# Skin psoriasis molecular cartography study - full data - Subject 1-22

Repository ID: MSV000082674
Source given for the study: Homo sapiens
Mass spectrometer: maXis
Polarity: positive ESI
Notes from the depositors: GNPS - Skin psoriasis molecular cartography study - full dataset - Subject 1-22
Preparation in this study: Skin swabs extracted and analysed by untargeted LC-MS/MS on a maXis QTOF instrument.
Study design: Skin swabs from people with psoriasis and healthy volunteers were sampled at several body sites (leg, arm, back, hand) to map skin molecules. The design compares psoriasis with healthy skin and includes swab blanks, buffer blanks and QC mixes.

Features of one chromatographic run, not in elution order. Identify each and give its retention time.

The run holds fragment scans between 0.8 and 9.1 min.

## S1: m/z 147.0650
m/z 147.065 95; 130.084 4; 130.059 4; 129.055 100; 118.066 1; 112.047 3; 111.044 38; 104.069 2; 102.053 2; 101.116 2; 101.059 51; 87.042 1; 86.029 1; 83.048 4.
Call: Likely formula C6H10O4 ([M+H]+, ion C6H11O4+). Class: Fatty Acyls. Retention time: 49 s.
Peak assignments: 101.059 = C5H9O2+ loss of CH2O2 | 111.044 = C6H7O2+ loss of 2 H2O | 129.055 = C6H9O3+ loss of H2O | 147.065 = precursor

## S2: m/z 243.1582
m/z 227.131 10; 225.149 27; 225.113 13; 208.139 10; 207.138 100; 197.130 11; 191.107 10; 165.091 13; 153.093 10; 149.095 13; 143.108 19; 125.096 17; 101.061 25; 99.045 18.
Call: Ion formula C13H23O4+; adduct and structure open. Retention time: 149 s.
Peak assignments: 99.045 = C5H7O2+ | 125.096 = C8H13O+ | 149.095 = C10H13O+ loss of C3H10O3 | 165.091 = C10H13O2+ loss of C3H10O2 | 191.107 = C12H15O2+ loss of CH8O2 | 207.138 = C13H19O2+ loss of 2 H2O | 225.149 = C13H21O3+ loss of H2O

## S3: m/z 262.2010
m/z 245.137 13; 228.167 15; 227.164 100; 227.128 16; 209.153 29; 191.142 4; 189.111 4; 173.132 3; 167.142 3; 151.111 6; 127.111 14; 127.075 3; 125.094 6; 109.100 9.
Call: Likely formula C13H24O4 ([M+NH4]+, ion C13H28NO4+). Retention time: 180 s.
Peak assignments: 109.100 = C8H13+ | 127.111 = C8H15O+ | 151.111 = C10H15O+ | 189.111 = C9H17O4+ loss of C4H11N | 191.142 = C13H19O+ loss of H9NO3 | 209.153 = C13H21O2+ loss of 2 H2O + NH3 | 227.164 = C13H23O3+ loss of H2O + NH3

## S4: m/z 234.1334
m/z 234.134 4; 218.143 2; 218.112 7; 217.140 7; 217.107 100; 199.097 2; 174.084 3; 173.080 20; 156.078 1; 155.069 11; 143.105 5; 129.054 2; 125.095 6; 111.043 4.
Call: Ion formula C10H20NO5+; adduct and structure open. Retention time: 164 s.
Peak assignments: 125.095 = C8H13O+ | 155.069 = C8H11O3+ loss of C2H9NO2 | 173.080 = C8H13O4+ loss of C2H7NO | 217.107 = C10H17O5+ loss of NH3 | 234.134 = precursor

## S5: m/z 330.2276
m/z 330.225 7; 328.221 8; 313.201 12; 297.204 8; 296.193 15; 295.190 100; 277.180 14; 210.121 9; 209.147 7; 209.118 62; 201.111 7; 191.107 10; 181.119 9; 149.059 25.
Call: Likely formula C17H28O5 ([M+NH4]+, ion C17H32NO5+). Retention time: 236 s.
Peak assignments: 149.059 = C9H9O2+ | 201.111 = C10H17O4+ | 277.180 = C17H25O3+ loss of 2 H2O + NH3 | 295.190 = C17H27O4+ loss of H2O + NH3 | 313.201 = C17H29O5+ loss of NH3

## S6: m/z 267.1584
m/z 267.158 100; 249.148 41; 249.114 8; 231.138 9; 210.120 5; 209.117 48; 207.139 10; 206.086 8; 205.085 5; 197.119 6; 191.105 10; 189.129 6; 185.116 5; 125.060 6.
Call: Ion formula C15H23O4+; adduct and structure open. Retention time: 193 s.
Peak assignments: 125.060 = C7H9O2+ | 185.116 = C10H17O3+ loss of C5H6O | 205.085 = C12H13O3+ loss of C3H10O | 207.139 = C13H19O2+ loss of C2H4O2 | 209.117 = C12H17O3+ loss of C3H6O | 231.138 = C15H19O2+ loss of 2 H2O | 249.148 = C15H21O3+ loss of H2O | 267.158 = precursor

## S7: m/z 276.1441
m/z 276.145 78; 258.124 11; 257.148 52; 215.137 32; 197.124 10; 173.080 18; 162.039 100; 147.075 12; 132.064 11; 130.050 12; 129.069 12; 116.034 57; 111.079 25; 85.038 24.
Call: Ion formula C12H22NO6+; adduct and structure open. Another ion of the same compound would help confirm this. Retention time: 115 s.
Peak assignments: 116.034 = C4H6NO3+ | 129.069 = C10H9+ | 130.050 = C5H8NO3+ | 132.064 = C5H10NO3+ | 162.039 = C5H8NO5+ | 173.080 = C8H13O4+ | 276.145 = precursor

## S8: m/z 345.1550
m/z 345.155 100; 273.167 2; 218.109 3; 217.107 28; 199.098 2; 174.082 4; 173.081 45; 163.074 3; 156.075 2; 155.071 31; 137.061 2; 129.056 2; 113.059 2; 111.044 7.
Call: Ion formula C16H25O8+; adduct and structure open. Retention time: 204 s.
Peak assignments: 111.044 = C6H7O2+ | 129.056 = C6H9O3+ | 155.071 = C8H11O3+ | 173.081 = C8H13O4+ | 217.107 = C10H17O5+ | 345.155 = precursor

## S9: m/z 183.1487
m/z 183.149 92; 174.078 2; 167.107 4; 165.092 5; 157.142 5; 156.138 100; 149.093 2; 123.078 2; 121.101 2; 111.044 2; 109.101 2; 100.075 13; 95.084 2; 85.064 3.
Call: Likely formula C10H18N2O ([M+H]+, ion C10H19N2O+). Retention time: 196 s.
Peak assignments: 100.075 = C5H10NO+ loss of C5H9N | 156.138 = C9H18NO+ loss of HCN | 183.149 = precursor

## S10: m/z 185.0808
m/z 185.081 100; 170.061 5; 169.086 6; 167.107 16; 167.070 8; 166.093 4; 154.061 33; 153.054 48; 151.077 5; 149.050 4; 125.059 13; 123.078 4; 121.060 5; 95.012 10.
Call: Likely formula C9H12O4 ([M+H]+, ion C9H13O4+). Retention time: 132 s.
Candidates for C9H12O4 [M+H]+, with the chance of each: 35% 3,4,5-Trimethoxyphenol, COc1cc(O)cc(OC)c1OC | 9% COC(=O)C1=C(O)C(C)C=C(O)C1 | 8% 2,4,5-trimethoxyphenol, COc1cc(OC)c(OC)cc1O | 3% 2,3,5-trimethoxyphenol, COc1cc(O)c(OC)c(OC)c1 | 45% other
Peak assignments: 95.012 = C5H3O2+ loss of C4H10O2 | 125.059 = C7H9O2+ loss of C2H4O2 | 153.054 = C8H9O3+ loss of CH4O | 167.070 = C9H11O3+ loss of H2O | 185.081 = precursor

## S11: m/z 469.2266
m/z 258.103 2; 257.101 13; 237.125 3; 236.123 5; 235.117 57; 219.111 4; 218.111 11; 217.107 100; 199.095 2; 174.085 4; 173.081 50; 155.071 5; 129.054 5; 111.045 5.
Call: Ion formula C20H37O12+; adduct and structure open. Retention time: 134 s.
Peak assignments: 111.045 = C6H7O2+ | 129.054 = C6H9O3+ | 155.071 = C8H11O3+ | 173.081 = C8H13O4+ | 217.107 = C10H17O5+ | 235.117 = C10H19O6+ | 257.101 = C12H17O6+

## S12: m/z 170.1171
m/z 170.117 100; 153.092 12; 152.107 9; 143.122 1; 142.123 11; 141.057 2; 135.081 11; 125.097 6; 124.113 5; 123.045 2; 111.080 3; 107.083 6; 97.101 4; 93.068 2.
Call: Ion formula C9H16NO2+; adduct and structure open. Retention time: 156 s.
Peak assignments: 97.101 = C7H13+ loss of C2H3NO2 | 111.080 = C7H11O+ loss of C2H5NO | 124.113 = C8H14N+ loss of CH2O2 | 135.081 = C9H11O+ loss of H2O + NH3 | 142.123 = C8H16NO+ loss of CO | 152.107 = C9H14NO+ loss of H2O | 153.092 = C9H13O2+ loss of NH3 | 170.117 = precursor

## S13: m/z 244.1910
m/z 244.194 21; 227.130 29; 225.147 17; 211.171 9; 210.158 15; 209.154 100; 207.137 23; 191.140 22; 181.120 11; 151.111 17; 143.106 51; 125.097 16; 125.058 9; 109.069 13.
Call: Ion formula C13H26NO3+; adduct and structure open. Retention time: 210 s.
Peak assignments: 143.106 = C8H15O2+ | 151.111 = C10H15O+ loss of C3H11NO2 | 209.154 = C13H21O2+ loss of H2O + NH3

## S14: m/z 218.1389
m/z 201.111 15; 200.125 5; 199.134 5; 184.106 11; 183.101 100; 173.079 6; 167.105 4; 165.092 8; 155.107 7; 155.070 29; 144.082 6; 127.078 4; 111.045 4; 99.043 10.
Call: Likely formula C10H16O4 ([M+NH4]+, ion C10H20NO4+). Retention time: 117 s.
Candidates for C10H16O4 [M+NH4]+, with the chance of each: 6% 6,9-dioxo-decanoic acid, CC(=O)CCC(=O)CCCCC(=O)O | 4% 2-[1-(carboxymethyl)cyclohexyl]acetic acid, O=C(O)CC1(CC(=O)O)CCCCC1 | 4% CC12CCC3(C)C(C)(OOC3(C)O1)O2 | 86% other
Peak assignments: 99.043 = C5H7O2+ | 155.070 = C8H11O3+ loss of C2H9NO | 155.107 = C9H15O2+ loss of CH5NO2 | 165.092 = C10H13O2+ loss of 2 H2O + NH3 | 183.101 = C10H15O3+ loss of H2O + NH3 | 201.111 = C10H17O4+ loss of NH3

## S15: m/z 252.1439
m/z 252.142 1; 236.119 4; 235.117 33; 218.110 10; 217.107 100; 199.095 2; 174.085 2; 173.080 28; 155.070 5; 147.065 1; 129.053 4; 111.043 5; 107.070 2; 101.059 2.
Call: Likely formula C10H18O6 ([M+NH4]+, ion C10H22NO6+). Retention time: 140 s.
Candidates for C10H18O6 [M+NH4]+, with the chance of each: 43% 6-[2-(2-hydroxyethoxy)ethoxy]-6-oxohexanoic acid, O=C(O)CCCCC(=O)OCCOCCO | 16% bis(2-hydroxyethyl) hexanedioate, O=C(CCCCC(=O)OCCO)OCCO | 4% bis(2-hydroxyethyl) 2,3-dimethylbutanedioate, CC(C(=O)OCCO)C(C)C(=O)OCCO | 3% CC(=COCCOCCO)C(=O)OCCO | 34% other
Peak assignments: 111.043 = C6H7O2+ | 155.070 = C8H11O3+ loss of C2H11NO3 | 173.080 = C8H13O4+ loss of C2H9NO2 | 217.107 = C10H17O5+ loss of H2O + NH3 | 235.117 = C10H19O6+ loss of NH3 | 252.142 = precursor

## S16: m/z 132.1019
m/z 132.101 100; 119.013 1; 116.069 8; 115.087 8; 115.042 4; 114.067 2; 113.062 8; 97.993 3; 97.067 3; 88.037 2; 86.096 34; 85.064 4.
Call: Likely formula C6H13NO2 ([M+H]+, ion C6H14NO2+). Retention time: 50 s.
Candidates for C6H13NO2 [M+H]+, with the chance of each: 17% Leucine, CC(C)CC(N)C(=O)O | 4% Isoleucine, CCC(C)C(N)C(=O)O | 3% 3-aminopentan-3-yl formate, CCC(N)(CC)OC=O | 76% other
Peak assignments: 85.064 = C5H9O+ loss of CH5NO | 86.096 = C5H12N+ loss of CH2O2 | 132.101 = precursor

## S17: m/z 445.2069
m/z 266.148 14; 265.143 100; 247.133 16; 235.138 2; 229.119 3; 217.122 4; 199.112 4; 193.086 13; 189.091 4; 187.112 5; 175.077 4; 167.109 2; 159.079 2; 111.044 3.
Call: C21H32O10, [M+H]+, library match (level 2). SMILES CC(C=CC1(O)C2(C)COC1(C)CC(OC1OC(CO)C(O)C(O)C1O)C2)=CC(=O)O A positional isomer or stereoisomer could give the same spectrum. Retention time: 151 s.
Peak assignments: 111.044 = C6H7O2+ | 187.112 = C13H15O+ | 193.086 = C11H13O3+ | 199.112 = C14H15O+ | 217.122 = C14H17O2+ | 247.133 = C15H19O3+ | 265.143 = C15H21O4+

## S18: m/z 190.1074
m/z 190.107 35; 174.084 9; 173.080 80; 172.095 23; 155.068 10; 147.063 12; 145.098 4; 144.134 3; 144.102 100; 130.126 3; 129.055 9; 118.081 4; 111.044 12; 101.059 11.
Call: Ion formula C8H16NO4+; adduct and structure open. Retention time: 120 s.
Peak assignments: 101.059 = C5H9O2+ loss of C3H7NO2 | 111.044 = C6H7O2+ loss of C2H9NO2 | 129.055 = C6H9O3+ loss of C2H7NO | 144.102 = C7H14NO2+ loss of CH2O2 | 172.095 = C8H14NO3+ loss of H2O | 173.080 = C8H13O4+ loss of NH3 | 190.107 = precursor

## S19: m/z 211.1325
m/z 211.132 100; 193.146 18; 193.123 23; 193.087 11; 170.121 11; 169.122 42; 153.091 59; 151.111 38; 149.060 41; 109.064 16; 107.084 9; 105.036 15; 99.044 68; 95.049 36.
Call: Ion formula C12H19O3+; adduct and structure open. Retention time: 143 s.
Peak assignments: 95.049 = C6H7O+ | 99.044 = C5H7O2+ | 107.084 = C8H11+ | 109.064 = C7H9O+ | 149.060 = C9H9O2+ loss of C3H10O | 151.111 = C10H15O+ loss of C2H4O2 | 153.091 = C9H13O2+ loss of C3H6O | 169.122 = C10H17O2+ loss of C2H2O | 193.123 = C12H17O2+ loss of H2O | 211.132 = precursor

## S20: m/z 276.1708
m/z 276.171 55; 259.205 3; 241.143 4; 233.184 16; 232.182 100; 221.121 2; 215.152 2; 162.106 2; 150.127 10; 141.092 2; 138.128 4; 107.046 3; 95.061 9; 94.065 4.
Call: Ion formula C15H22N3O2+; adduct and structure open. Retention time: 204 s.
Candidates for C15H21N3O2 [M+H]+, with the chance of each: 12% CCCCCc1cccn1C(Cc1cnc[nH]1)C(=O)O (in silico) | 88% other
Peak assignments: 95.061 = C5H7N2+ | 150.127 = C10H16N+ | 232.182 = C14H22N3+ loss of CO2 | 276.171 = precursor

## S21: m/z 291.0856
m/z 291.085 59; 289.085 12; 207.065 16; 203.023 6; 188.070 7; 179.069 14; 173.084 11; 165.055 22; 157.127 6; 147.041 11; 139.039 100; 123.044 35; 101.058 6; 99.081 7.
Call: Ion formula C15H15O6+; adduct and structure open. Retention time: 108 s.
Candidates for C15H14O6 [M+H]+, with the chance of each: 26% epicatechin, Oc1cc(O)c2c(c1)OC(c1ccc(O)c(O)c1)C(O)C2 | 4% 3`,4,4`,5,7-Pentahydroxyflavan, Oc1cc(O)c2c(c1)OC(c1ccc(O)c(O)c1)CC2O | 70% other
Peak assignments: 123.044 = C7H7O2+ | 139.039 = C7H7O3+ | 165.055 = C9H9O3+ | 207.065 = C11H11O4+ loss of C4H4O2 | 291.085 = precursor

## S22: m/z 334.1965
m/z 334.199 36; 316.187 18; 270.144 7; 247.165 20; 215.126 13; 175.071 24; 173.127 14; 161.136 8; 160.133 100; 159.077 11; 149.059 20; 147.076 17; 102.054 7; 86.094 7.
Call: Likely formula C14H27N3O6 ([M+H]+, ion C14H28N3O6+). Retention time: 161 s.
Candidates for C14H27N3O6 [M+H]+, with the chance of each: 12% CCOC(=O)C(CC(C)C)NC(=O)C(CO)NC(=O)C(N)CO (in silico) | 88% other
Peak assignments: 102.054 = C4H8NO2+ | 147.076 = C5H11N2O3+ | 159.077 = C6H11N2O3+ | 160.133 = C8H18NO2+ | 173.127 = C8H17N2O2+ | 175.071 = C6H11N2O4+ | 247.165 = C11H23N2O4+ loss of C3H5NO2 | 270.144 = C12H20N3O4+ loss of C2H8O2 | 316.187 = C14H26N3O5+ loss of H2O | 334.199 = precursor

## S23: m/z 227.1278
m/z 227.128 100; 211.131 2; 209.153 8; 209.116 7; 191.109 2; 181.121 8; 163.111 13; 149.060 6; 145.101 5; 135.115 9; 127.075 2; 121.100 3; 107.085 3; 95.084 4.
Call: Likely formula C12H18O4 ([M+H]+, ion C12H19O4+). Retention time: 229 s.
Peak assignments: 107.085 = C8H11+ | 121.100 = C9H13+ | 127.075 = C7H11O2+ | 145.101 = C11H13+ loss of CH6O4 | 149.060 = C9H9O2+ loss of C3H10O2 | 163.111 = C11H15O+ loss of CH2O2 + H2O | 181.121 = C11H17O2+ loss of CH2O2 | 209.116 = C12H17O3+ loss of H2O | 227.128 = precursor

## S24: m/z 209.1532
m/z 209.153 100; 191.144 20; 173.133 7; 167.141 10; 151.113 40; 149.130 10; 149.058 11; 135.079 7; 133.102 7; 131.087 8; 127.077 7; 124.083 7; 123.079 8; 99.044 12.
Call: Ion formula C13H21O2+; adduct and structure open. Retention time: 182 s.
Candidates for C13H20O2 [M+H]+, with the chance of each: 33% CC(=O)C=CC12OC1(C)CCCC2(C)C | 5% hydroxy-beta-ionone, CC(=O)C=CC1=C(C)CC(O)CC1(C)C | 62% other
Peak assignments: 99.044 = C5H7O2+ | 131.087 = C10H11+ loss of C3H10O2 | 133.102 = C10H13+ loss of C3H8O2 | 151.113 = C10H15O+ loss of C3H6O | 173.133 = C13H17+ loss of 2 H2O | 191.144 = C13H19O+ loss of H2O | 209.153 = precursor

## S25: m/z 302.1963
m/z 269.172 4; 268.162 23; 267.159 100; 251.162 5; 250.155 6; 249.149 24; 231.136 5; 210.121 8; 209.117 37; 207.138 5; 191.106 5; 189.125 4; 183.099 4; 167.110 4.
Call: Likely formula C15H24O5 ([M+NH4]+, ion C15H28NO5+). Retention time: 195 s.
Peak assignments: 191.106 = C12H15O2+ | 207.138 = C13H19O2+ loss of C2H9NO3 | 209.117 = C12H17O3+ loss of C3H11NO2 | 231.136 = C15H19O2+ loss of H9NO3 | 249.149 = C15H21O3+ loss of 2 H2O + NH3 | 267.159 = C15H23O4+ loss of H2O + NH3

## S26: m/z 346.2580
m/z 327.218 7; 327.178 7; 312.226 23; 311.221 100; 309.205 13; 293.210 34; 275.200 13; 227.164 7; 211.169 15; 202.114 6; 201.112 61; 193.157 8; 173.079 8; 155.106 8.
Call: Likely formula C18H32O5 ([M+NH4]+, ion C18H36NO5+). Retention time: 235 s.
Peak assignments: 155.106 = C9H15O2+ | 173.079 = C8H13O4+ | 201.112 = C10H17O4+ | 211.169 = C13H23O2+ | 227.164 = C13H23O3+ | 275.200 = C18H27O2+ loss of H9NO3 | 293.210 = C18H29O3+ loss of 2 H2O + NH3 | 311.221 = C18H31O4+ loss of H2O + NH3

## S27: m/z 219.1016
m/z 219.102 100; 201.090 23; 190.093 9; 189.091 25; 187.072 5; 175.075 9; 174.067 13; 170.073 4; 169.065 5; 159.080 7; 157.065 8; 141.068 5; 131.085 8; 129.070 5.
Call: Ion formula C13H15O3+; adduct and structure open. Retention time: 170 s.
Peak assignments: 129.070 = C10H9+ loss of C3H6O3 | 131.085 = C10H11+ loss of C3H4O3 | 157.065 = C11H9O+ loss of C2H6O2 | 159.080 = C11H11O+ loss of C2H4O2 | 169.065 = C12H9O+ loss of CH6O2 | 170.073 = C12H10O+• | 174.067 = C11H10O2+• | 175.075 = C11H11O2+ loss of C2H4O | 189.091 = C12H13O2+ loss of CH2O | 201.090 = C13H13O2+ loss of H2O | 219.102 = precursor
